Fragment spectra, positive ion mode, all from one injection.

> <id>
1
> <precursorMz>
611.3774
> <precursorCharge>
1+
109.101(120) <C8H13+>
127.112(135) <C8H15O+>
149.136(107)
201.163(236) <C15H21+>
213.159(114)
227.181(107) <C17H23+>
231.171(148)
253.191(297)
254.201(164)
255.208(497) <C19H27+>
273.224(138) <C19H29O+>
281.126(170) <C11H21O8+>
309.256(110) <C23H33+>
363.306(218)
381.315(999) <C27H41O+>
382.316(308)
383.323(220)
399.320(200)
-> Composition C33H55O10+; not identified further. Likely class: Steroids and steroid derivatives. tR 5.6 min.

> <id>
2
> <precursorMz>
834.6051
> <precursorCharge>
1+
355.260(677) <C24H35O2+>
356.264(182)
373.271(999) <C24H37O3+>
374.275(270)
391.282(115) <C24H39O4+>
426.319(443)
427.321(110)
-> Composition C48H84NO10+; not identified further. tR 5.4 min.

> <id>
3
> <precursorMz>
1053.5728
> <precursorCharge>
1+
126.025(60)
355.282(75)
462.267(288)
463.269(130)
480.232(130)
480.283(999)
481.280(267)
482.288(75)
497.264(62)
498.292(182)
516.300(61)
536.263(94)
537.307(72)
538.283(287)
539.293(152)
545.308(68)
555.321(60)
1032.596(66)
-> Composition C52H90N2NaO14S2+; not identified further. tR 4.1 min.

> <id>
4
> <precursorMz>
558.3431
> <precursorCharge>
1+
126.022(999) <C2H8NO3S+>
145.101(331) <C11H13+>
147.116(376) <C11H15+>
159.116(671) <C12H15+>
161.131(618) <C12H17+>
173.131(340) <C13H17+>
199.149(404) <C15H19+>
201.161(361)
213.160(418)
241.192(339) <C18H25+>
250.108(357)
253.192(461)
255.208(316)
269.190(665) <C19H25O+>
377.281(463) <C27H37O+ (loss of C2H15NO6S)>
379.296(632) <C27H39O+ (loss of C2H13NO6S)>
395.292(306) <C27H39O2+ (loss of C2H13NO5S)>
504.307(824)
-> Best ion formula, uncertain: C29H52NO7S+. Likely class: Steroids and steroid derivatives. tR 4.9 min.

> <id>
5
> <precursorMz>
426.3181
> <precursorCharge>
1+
95.088(64)
107.087(67) <C8H11+>
119.084(73) <C9H11+>
133.102(69) <C10H13+>
145.101(158) <C11H13+>
147.116(92) <C11H15+>
159.114(97)
199.146(129) <C15H19+>
213.160(159)
227.180(94) <C17H23+ (loss of C7H21NO5)>
245.150(105)
247.165(78)
261.184(88)
273.181(70)
337.249(74) <C24H33O+ (loss of H11NO4)>
355.260(999) <C24H35O2+ (loss of H9NO3)>
356.264(255)
373.273(73)
-> Neutral formula C24H40O5 ([M+NH4]+); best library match cholic acid, SMILES C1(C(C)CCC(=O)O)CCC2C3C(O)CC4CC(O)CCC4(C)C3CC(O)C12C. Possibly an in-source product of scan 2. tR 5.4 min.

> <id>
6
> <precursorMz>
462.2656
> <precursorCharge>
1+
120.080(587)
126.022(999) <C2H8NO3S+>
129.103(255)
145.099(339) <C11H13+>
157.102(459) <C12H13+>
159.116(402) <C12H15+>
185.131(419) <C14H17+>
199.148(536) <C15H19+>
208.061(741) <C10H10NO4+>
209.132(410) <C16H17+>
211.147(358) <C16H19+>
213.164(599) <C16H21+>
225.161(278)
227.141(793) <C16H19O+>
227.179(291) <C17H23+>
319.242(249)
337.251(645) <C24H33O+ (loss of C2H7NO3S)>
462.262(424) <C26H40NO4S+ precursor>
-> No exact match. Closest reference: Taurodeoxycholic acid, CC(CCC(=O)NCCS(=O)(=O)O)C1CCC2C3CCC4CC(O)CCC4(C)C3CC(O)C12C ([M+H-2H2O]+ 464.2829), shifted by -2.0157 (-H2). That gives C26H40NO4S+. The link is tentative. tR 4.5 min.

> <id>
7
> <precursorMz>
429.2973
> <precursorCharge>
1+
95.086(497) <C7H11+>
105.070(739) <C8H9+>
107.085(715) <C8H11+>
119.085(542) <C9H11+>
131.084(393) <C10H11+>
133.100(988) <C10H13+>
145.100(840) <C11H13+>
147.114(762)
159.116(999) <C12H15+>
161.129(605)
171.115(649)
173.130(634) <C13H17+>
185.133(480) <C14H17+>
187.147(528) <C14H19+>
199.148(622) <C15H19+>
201.164(488) <C15H21+>
213.164(690) <C16H21+>
281.224(465)
-> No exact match. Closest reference: Dumortierigenin, CC1(C)CC(O)C23CC(OC2=O)C2(C)C(=CCC4C5(C)CCC(O)C(C)(C)C5CCC42C)C3C1 ([M+H]+ 471.3469), shifted by -42.0470 (-C3H6). Formula C27H40O4, [M+H]+. The formula is firmer than the structure. tR 5.3 min.

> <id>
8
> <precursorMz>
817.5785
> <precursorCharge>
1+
355.259(999) <C24H35O2+>
356.263(262)
373.270(670) <C24H37O3+>
374.273(228)
-> Best ion formula, uncertain: C48H81O10+. tR 5.4 min.

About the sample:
Organism or sample type: Mus musculus
MS platform: maXis
Extract: methanol-water (7:3)
Health: healthy
Background: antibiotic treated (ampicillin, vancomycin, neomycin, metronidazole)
Material: ileum
Treatment: gavage of Tyrosocholic acid
Method: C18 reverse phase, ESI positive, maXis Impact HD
Dataset: Antibiotic Mice All Tissue
